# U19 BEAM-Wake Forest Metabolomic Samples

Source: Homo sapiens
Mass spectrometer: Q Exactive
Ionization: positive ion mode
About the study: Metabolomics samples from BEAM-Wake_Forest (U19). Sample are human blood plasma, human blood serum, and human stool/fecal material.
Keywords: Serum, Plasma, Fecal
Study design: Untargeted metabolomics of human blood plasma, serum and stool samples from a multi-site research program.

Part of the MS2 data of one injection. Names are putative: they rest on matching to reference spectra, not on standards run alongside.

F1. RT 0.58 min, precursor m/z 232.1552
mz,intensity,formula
60.0813,98,C3H10N+
85.0286,999,C4H5O2+
86.0319,45,
102.0551,50,
173.0812,159,C8H13O4+ (loss of C3H9N)
232.1546,331,precursor
ID: CAR 4:0, C11H21NO4, [M+H]+ (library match). Branching and the place of the chain on the backbone are not determined.

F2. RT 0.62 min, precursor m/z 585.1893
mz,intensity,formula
88.0394,43,C3H6NO2+
132.0660,453,C5H10NO3+
160.0606,999,C6H10NO4+
161.0639,73,
293.0982,569,C10H17N2O8+
294.1018,69,
ID: Composition C20H33N4O16+; not identified further.

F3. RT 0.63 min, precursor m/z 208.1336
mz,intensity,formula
58.0656,26,C3H8N+
60.0813,162,C3H10N+
79.0545,17,C6H7+
94.0653,20,C6H8N+
103.0544,157,C8H7+
107.0493,114,C7H7O+
131.0496,343,C9H7O+ (loss of C3H11NO)
132.0528,36,
146.0605,17,C9H8NO+ (loss of C3H10O)
149.0600,90,C9H9O2+ (loss of C3H9N)
192.0659,14,
208.1337,999,precursor
ID: Composition C12H18NO2+; not identified further.

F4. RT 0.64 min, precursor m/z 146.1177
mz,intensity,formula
55.0548,156,C4H7+ (loss of C3H9NO2)
58.0656,96,C3H8N+ (loss of C4H8O2)
72.0811,54,C4H10N+ (loss of C3H6O2)
76.0760,68,C3H10NO+ (loss of C4H6O)
83.0857,377,C6H11+ (loss of CH5NO2)
84.0446,658,C4H6NO+ (loss of C3H10O)
84.0810,341,C5H10N+ (loss of C2H6O2)
88.0394,74,C3H6NO2+ (loss of C4H10)
100.1122,999,C6H14N+ (loss of CH2O2)
101.0712,48,
101.1156,80,
102.0552,73,C4H8NO2+ (loss of C3H8)
130.0503,571,
130.0867,138,C6H12NO2+ (loss of CH4)
146.1179,45,precursor
ID: Composition C7H16NO2+; not identified further.

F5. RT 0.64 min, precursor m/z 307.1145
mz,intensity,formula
56.0500,43,C3H6N+
86.0602,75,C4H8NO+
88.0394,58,C3H6NO2+
91.8878,53,
100.0758,49,C5H10NO+
102.0550,92,C4H8NO2+
114.0552,71,C5H8NO2+
128.0708,91,C6H10NO2+
130.0503,43,C5H8NO3+
132.0659,635,C5H10NO3+
146.0815,471,C6H12NO3+
147.0769,45,C5H11N2O3+
160.0605,999,C6H10NO4+
161.0638,80,
174.0764,786,C7H12NO4+
175.0798,67,
307.1137,144,precursor
ID: Ion C11H19N2O8+, likely [M+H]+ of C11H18N2O8; structure open.
Possible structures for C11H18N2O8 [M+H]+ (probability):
- CC(C(=O)O)N(CCN(CC(=O)O)CC(=O)O)CC(=O)O: 14%
- COC(=O)CN(CCN(CC(=O)O)CC(=O)O)CC(=O)O (in silico): 4%
- CC(CN(CC(=O)O)CC(=O)O)N(CC(=O)O)CC(=O)O: 3%
- other: 79%

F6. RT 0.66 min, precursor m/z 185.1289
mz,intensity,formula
98.0601,61,C5H8NO+ (loss of C4H9NO)
100.0757,75,C5H10NO+ (loss of C4H7NO)
125.1077,266,C7H13N2+ (loss of C2H4O2)
126.0916,999,C7H12NO+ (loss of C2H5NO)
127.0949,76,
143.1182,136,C7H15N2O+ (loss of C2H2O)
175.0317,56,
185.1289,176,precursor
ID: Composition C9H17N2O2+; not identified further.

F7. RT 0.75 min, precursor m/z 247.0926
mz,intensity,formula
74.0603,56,C3H8NO+
86.0601,94,C4H8NO+
88.0394,76,C3H6NO2+
102.0551,162,C4H8NO2+
114.0552,154,C5H8NO2+
116.0708,97,C5H10NO2+
132.0659,787,C5H10NO3+
133.0692,47,
160.0605,999,C6H10NO4+ (loss of C3H5NO2)
161.0638,78,
188.0796,65,
247.0925,122,precursor
ID: Composition C9H15N2O6+; not identified further. Likely class: Carboxylic acids and derivatives.
Possible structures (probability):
- O=C(O)CN(CO)CCN(CC(=O)O)CC(=O)O as [M+H-H2O]+: 17%
- C=[N+](CCN(CC(=O)O)CC(=O)O)CC(=O)O as [M]+: 6%
- other: 77%

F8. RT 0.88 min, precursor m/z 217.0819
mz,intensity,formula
56.0500,87,C3H6N+
102.0551,205,C4H8NO2+
130.0503,999,C5H8NO3+ (loss of C3H5NO2)
131.0536,62,
143.0820,106,C6H11N2O2+ (loss of C2H2O3)
173.0383,113,
189.0875,134,C7H13N2O4+ (loss of CO)
ID: Composition C8H13N2O5+; not identified further.

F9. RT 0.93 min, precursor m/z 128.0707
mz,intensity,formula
55.0548,161,C4H7+ (loss of C2H3NO2)
56.0500,133,C3H6N+ (loss of C3H4O2)
69.0338,103,C4H5O+ (loss of C2H5NO)
72.0448,154,C3H6NO+ (loss of C3H4O)
73.0763,127,
81.0338,104,C5H5O+ (loss of CH5NO)
82.0653,962,C5H8N+ (loss of CH2O2)
83.0493,101,C5H7O+ (loss of CH3NO)
83.0605,324,
84.0445,440,C4H6NO+ (loss of C2H4O)
84.0810,204,C5H10N+ (loss of CO2)
97.0078,182,
100.0244,220,
100.0758,229,C5H10NO+ (loss of CO)
101.1076,138,
105.0036,125,
110.0604,201,C6H8NO+ (loss of H2O)
128.0709,999,precursor
ID: Composition C6H10NO2+; not identified further.

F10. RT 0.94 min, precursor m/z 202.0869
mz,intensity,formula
60.0449,83,C2H6NO+
85.0286,79,C4H5O2+
116.0709,42,
132.0659,49,
156.0809,132,C11H10N+ (loss of CH2O2)
160.0607,48,
184.0761,999,C12H10NO+ (loss of H2O)
185.0795,153,
202.0868,565,precursor
ID: Formula only (level 4): C12H11NO2, [M+H]+.

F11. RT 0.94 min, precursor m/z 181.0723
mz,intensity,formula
124.0509,265,C5H6N3O+ (loss of C2H3NO)
125.0542,13,
142.0614,121,C5H8N3O2+ (loss of C2HN)
181.0723,999,precursor
ID: Ion C7H9N4O2+, likely [M+H]+ of C7H8N4O2; structure open.
Possible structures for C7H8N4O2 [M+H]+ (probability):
- Theophylline, Cn1c(=O)c2[nH]cnc2n(C)c1=O: 44%
- Paraxanthine, Cn1c(O)nc2ncn(C)c2c1=O: 11%
- Cn1c2ncnc-2c(O)n(C)c1=O: 8%
- other: 37%

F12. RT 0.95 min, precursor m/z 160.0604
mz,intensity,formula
56.0500,123,C3H6N+
60.0449,140,C2H6NO+
72.0811,50,C4H10N+ (loss of C2O4)
74.0603,207,C3H8NO+ (loss of C3H2O3)
86.0602,419,C4H8NO+ (loss of C2H2O3)
88.0394,269,C3H6NO2+ (loss of C3H4O2)
93.0367,42,
102.0551,249,C4H8NO2+ (loss of C2H2O2)
114.0552,349,C5H8NO2+ (loss of CH2O2)
129.0661,458,
130.0502,105,C5H8NO3+ (loss of CH2O)
130.0695,55,
132.0659,999,C5H10NO3+ (loss of CO)
133.0692,49,
141.1107,47,
160.0605,203,precursor
ID: Composition C6H10NO4+; not identified further. Possibly formed in the source.

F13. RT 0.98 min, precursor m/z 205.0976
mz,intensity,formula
118.0654,80,C8H8N+ (loss of C3H5NO2)
132.0812,45,C9H10N+ (loss of C2H3NO2)
144.0812,135,C10H10N+ (loss of CH3NO2)
146.0604,848,C9H8NO+ (loss of C2H5NO)
147.0637,90,
159.0918,84,C10H11N2+ (loss of CH2O2)
170.0603,41,C11H8NO+ (loss of H2O + NH3)
188.0711,999,C11H10NO2+ (loss of NH3)
189.0745,139,
ID: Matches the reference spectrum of Tryptophan. Formula C11H12N2O2, ion [M+H]+, structure NC(Cc1c[nH]c2ccccc12)C(=O)O. Ambiguous: O=C(O)CNCc1c[nH]c2ccccc12 fits too.

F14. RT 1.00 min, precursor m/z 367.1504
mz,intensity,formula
85.0286,131,C4H5O2+
130.0655,194,C9H8N+
132.0812,115,C9H10N+
144.0811,220,C10H10N+
146.0604,312,C9H8NO+
156.0809,329,C11H10N+
168.0811,134,C12H10N+
183.0922,124,C12H11N2+
188.0711,999,C11H10NO2+
189.0744,114,
202.0870,133,C12H12NO2+
229.0974,880,C13H13N2O2+
230.1006,116,
258.1127,188,C15H16NO3+
276.1231,168,C15H18NO4+ (loss of C2H5NO3)
331.1289,141,
332.1129,266,C17H18NO6+ (loss of H2O + NH3)
349.1399,262,
ID: Formula C17H22N2O7, ion [M+H]+. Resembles 1-beta-D-Glucopyranosyl-L-tryptophan (NC(Cc1cn(C2OC(CO)C(O)C(O)C2O)c2ccccc12)C(=O)O) but not peak for peak; possibly an isomer.

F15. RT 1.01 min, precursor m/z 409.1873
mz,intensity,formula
146.0603,159,C9H8NO+
188.0710,999,C11H10NO2+
189.0744,127,
205.0975,301,C11H13N2O2+
ID: Composition C22H25N4O4+; not identified further.
Possible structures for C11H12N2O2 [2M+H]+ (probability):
- Tryptophan, NC(Cc1c[nH]c2ccccc12)C(=O)O: 30%
- other: 70%

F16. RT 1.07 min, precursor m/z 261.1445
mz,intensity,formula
84.0445,314,C4H6NO+
86.0965,999,C5H12N+
87.0999,46,
130.0503,240,C5H8NO3+
132.1023,659,C6H14NO2+
198.1131,161,C10H16NO3+ (loss of CH5NO2)
244.1181,109,C11H18NO5+ (loss of NH3)
261.1447,157,precursor
ID: Neutral formula C11H20N2O5 ([M+H]+); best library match gamma-Glutamylleucine, SMILES C(C(C)C)C(NC(=O)CCC(N)C(=O)O)C(=O)O. No standard was run, so an isomer is possible.

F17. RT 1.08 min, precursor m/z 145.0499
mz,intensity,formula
58.0656,128,
71.0495,261,C4H7O+ (loss of C2H2O3)
81.0337,148,C5H5O+ (loss of CH2O2 + H2O)
83.0493,75,C5H7O+ (loss of CH2O3)
84.0445,171,
84.9598,98,
85.0286,196,C4H5O2+ (loss of C2H4O2)
88.0394,124,
99.0442,999,C5H7O2+ (loss of CH2O2)
100.0757,87,
100.1122,353,
102.0551,147,
118.0654,215,
122.0196,137,
127.0393,232,C6H7O3+ (loss of H2O)
128.0709,111,
130.0502,133,
145.0499,134,precursor
ID: Composition C6H9O4+; not identified further.

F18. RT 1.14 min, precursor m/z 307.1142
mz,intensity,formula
74.0603,47,C3H8NO+
86.0602,53,C4H8NO+
88.0395,47,C3H6NO2+
102.0551,41,C4H8NO2+
114.0553,56,C5H8NO2+
128.0710,101,C6H10NO2+
130.0502,57,C5H8NO3+
132.0659,569,C5H10NO3+
146.0816,469,C6H12NO3+
160.0606,999,C6H10NO4+
161.0641,72,
174.0765,813,C7H12NO4+
175.0802,46,
176.0380,42,
307.1142,161,precursor
ID: Ion C11H19N2O8+, likely [M+H]+ of C11H18N2O8; structure open.
Possible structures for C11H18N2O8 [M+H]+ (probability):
- CC(C(=O)O)N(CCN(CC(=O)O)CC(=O)O)CC(=O)O: 14%
- COC(=O)CN(CCN(CC(=O)O)CC(=O)O)CC(=O)O (in silico): 4%
- CC(CN(CC(=O)O)CC(=O)O)N(CC(=O)O)CC(=O)O: 3%
- other: 79%

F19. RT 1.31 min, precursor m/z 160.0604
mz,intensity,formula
56.0500,148,C3H6N+
60.0448,120,C2H6NO+
72.0811,67,C4H10N+ (loss of C2O4)
72.9374,106,
74.0603,205,C3H8NO+ (loss of C3H2O3)
86.0602,446,C4H8NO+ (loss of C2H2O3)
88.0394,257,C3H6NO2+ (loss of C3H4O2)
90.9477,66,
102.0551,253,C4H8NO2+ (loss of C2H2O2)
113.9639,534,
114.0552,341,C5H8NO2+ (loss of CH2O2)
118.0654,137,
129.0661,547,
130.0502,157,C5H8NO3+ (loss of CH2O)
131.0818,66,
131.9747,109,
132.0659,999,C5H10NO3+ (loss of CO)
160.0605,191,precursor
ID: Composition C6H10NO4+; not identified further. Possibly formed in the source.

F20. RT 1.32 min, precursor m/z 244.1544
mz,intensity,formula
60.0812,46,C3H10N+
83.0494,110,C5H7O+
85.0286,999,C4H5O2+
86.0319,41,
101.0599,50,C5H9O2+
185.0814,288,C9H13O4+ (loss of C3H9N)
244.1546,271,precursor
ID: C12H22NO4, seen as [M]+: CAR 5:1. The chain is known only by its carbons and double bonds.

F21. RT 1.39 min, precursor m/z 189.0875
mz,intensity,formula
56.0500,196,C3H6N+
58.0656,113,C3H8N+
97.0649,41,C6H9O+ (loss of CH4N2O3)
102.0551,999,C4H8NO2+ (loss of C3H5NO2)
103.0584,50,
114.0916,59,C6H12NO+ (loss of CHNO3)
143.0819,77,C6H11N2O2+ (loss of CH2O2)
146.0603,54,
189.0874,163,precursor
ID: Composition C7H13N2O4+; not identified further. Possibly formed in the source.

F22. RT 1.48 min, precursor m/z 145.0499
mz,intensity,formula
71.0495,196,C4H7O+ (loss of C2H2O3)
81.0337,139,C5H5O+ (loss of CH2O2 + H2O)
81.0701,61,
83.0493,60,C5H7O+ (loss of CH2O3)
84.0446,96,
84.9598,128,
85.0285,152,C4H5O2+ (loss of C2H4O2)
88.0394,80,
98.0602,66,
99.0442,999,C5H7O2+ (loss of CH2O2)
100.0759,60,
100.1122,264,
118.0654,129,
122.0195,185,
127.0393,196,C6H7O3+ (loss of H2O)
128.0710,91,
130.0504,69,
145.0499,148,precursor
ID: Composition C6H9O4+; not identified further.

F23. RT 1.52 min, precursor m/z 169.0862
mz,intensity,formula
81.0700,437,C6H9+ (loss of C3H4O3)
95.0857,126,C7H11+ (loss of C2H2O3)
96.0683,161,
100.1122,185,
109.0650,999,C7H9O+ (loss of C2H4O2)
109.0763,234,
111.0443,299,C6H7O2+ (loss of C3H6O)
111.0806,133,C7H11O+ (loss of C2H2O2)
123.0807,454,C8H11O+ (loss of CH2O2)
124.0759,155,
124.0874,280,
124.1124,141,
125.1076,172,
126.1031,148,
128.0197,340,
140.1312,134,
146.0300,207,
169.0861,322,precursor
ID: Ion C9H13O3+, likely [M+H]+ of C9H12O3; structure open.
Possible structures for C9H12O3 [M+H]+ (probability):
- 3,5-dimethyl-5-(2-oxopropyl)furan-2-one, CC(=O)CC1(C)C=C(C)C(=O)O1: 10%
- 3-methyl-2-(3-oxobutyl)-2H-furan-5-one, CC(=O)CCC1OC(=O)C=C1C: 9%
- CC(=O)CCC1=C(C)COC1=O (in silico): 6%
- other: 75%

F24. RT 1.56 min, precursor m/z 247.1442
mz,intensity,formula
60.0812,551,C3H10N+ protonated trimethylamine
85.0285,69,
144.0811,61,C10H10N+
146.0603,426,C9H8NO+
188.0710,999,C11H10NO2+ (loss of C3H9N)
189.0744,131,
247.1442,42,precursor
ID: C14H18N2O2, seen as [M+H]+. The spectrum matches Hypaphorine, c12ccccc1[nH]cc2CC(C(=O)[O-])[N+](C)(C)C (MSI level 2).

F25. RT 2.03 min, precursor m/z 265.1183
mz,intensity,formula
83.0605,45,C4H7N2+
84.0445,194,C4H6NO+
91.0543,135,C7H7+ benzyl/tropylium
129.0662,129,C5H9N2O2+
130.0502,999,C5H8NO3+
131.0535,52,
136.0761,155,C8H10NO+
147.0767,120,C5H11N2O3+
ID: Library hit: Phenylacetylglutamine; C13H16N2O4; [M+H]+; NC(=O)CCC(NC(=O)Cc1ccccc1)C(=O)O.

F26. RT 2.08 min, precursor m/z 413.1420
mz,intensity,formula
120.0658,174,C4H10NO3+
136.0622,999,C5H6N5+ protonated adenine
162.0411,872,C6H4N5O+
163.0446,65,
281.0995,679,C10H13N6O4+
282.1028,79,
ID: N6-Threonylcarbamoyladenosine, C15H20N6O8, [M+H]+, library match (level 2). SMILES CC(O)C(NC(=O)Nc1ncnc2c1ncn2C1OC(CO)C(O)C1O)C(=O)O

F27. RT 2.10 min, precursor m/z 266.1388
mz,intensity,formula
60.0812,55,C3H10N+ protonated trimethylamine
85.0285,999,C4H5O2+ acylcarnitine marker
86.0319,47,
105.0337,75,C7H5O+ benzoyl
207.0656,160,C11H11O4+ (loss of C3H9N)
266.1388,275,precursor
ID: Putatively Benzoyl-carnitine (C14H20NO4, [M]+): C[N+](C)(C)CC(CC(=O)O)OC(=O)c1ccccc1

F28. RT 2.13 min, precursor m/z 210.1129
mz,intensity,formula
59.0496,374,C3H7O+
70.0655,53,C4H8N+
82.0651,53,C5H8N+
100.0757,169,C5H10NO+
117.0913,64,C6H13O2+ (loss of C5H3NO)
136.1128,63,C9H14N+ (loss of C2H2O3)
140.1073,126,C8H14NO+ (loss of C3H2O2)
151.0391,52,C8H7O3+ (loss of C3H9N)
152.0709,148,C8H10NO2+ (loss of C3H6O)
164.1074,167,C10H14NO+ (loss of CH2O2)
165.0915,53,C10H13O2+ (loss of CH3NO)
166.0861,57,C9H12NO2+ (loss of C2H4O)
168.1023,121,C9H14NO2+ (loss of C2H2O)
182.1181,109,C10H16NO2+ (loss of CO)
187.9171,64,
192.0945,45,
192.1021,256,C11H14NO2+ (loss of H2O)
210.1129,999,precursor
ID: Composition C11H16NO3+; not identified further.

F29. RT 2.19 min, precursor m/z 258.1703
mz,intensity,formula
85.0286,999,C4H5O2+
86.0319,40,
97.0650,160,C6H9O+
115.0757,43,C6H11O2+
199.0972,298,C10H15O4+ (loss of C3H9N)
258.1701,455,precursor
ID: [M+H]+ of CAR 6:1, C13H23NO4 (rule-based lipid annotation).
